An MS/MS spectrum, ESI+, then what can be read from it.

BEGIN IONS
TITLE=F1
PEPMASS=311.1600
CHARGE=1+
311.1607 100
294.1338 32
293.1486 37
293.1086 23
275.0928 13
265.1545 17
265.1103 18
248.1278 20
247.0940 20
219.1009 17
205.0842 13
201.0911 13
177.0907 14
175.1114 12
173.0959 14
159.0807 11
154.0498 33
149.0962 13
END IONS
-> Ion formula probably C15H23N2O5+. Estimated probability 0.88. Elutes at 210 s.
Peaks: m/z 149.0962 C10H13O+; m/z 154.0498 C7H8NO3+; m/z 159.0807 C11H11O+; m/z 173.0959 C12H13O+; m/z 175.1114 C12H15O+; m/z 177.0907 C11H13O2+; m/z 201.0911 C13H13O2+; m/z 219.1009 C13H15O3+ loss of C2H8N2O2; m/z 248.1278 C14H18NO3+ loss of CH5NO2; m/z 265.1545 C14H21N2O3+ loss of CH2O2; m/z 293.1486 C15H21N2O4+ loss of H2O; m/z 294.1338 C15H20NO5+ loss of NH3; m/z 311.1607 C15H23N2O5+ (precursor)

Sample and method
Source given for the study: environmental samples
Instrument: Q Exactive
Study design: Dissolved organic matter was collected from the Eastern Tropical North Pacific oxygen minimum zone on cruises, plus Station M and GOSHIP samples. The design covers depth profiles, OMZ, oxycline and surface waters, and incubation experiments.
Run details: extract: solid phase extraction (PPL), methanol; material: dissolved organic matter from seawater (PPL extract); method: C18 reverse phase, Q Exactive, positive ESI; latitude and longitude as deposited: 18.50 N, 108.50 W
Title: Lab ETNP 2017 and 2018
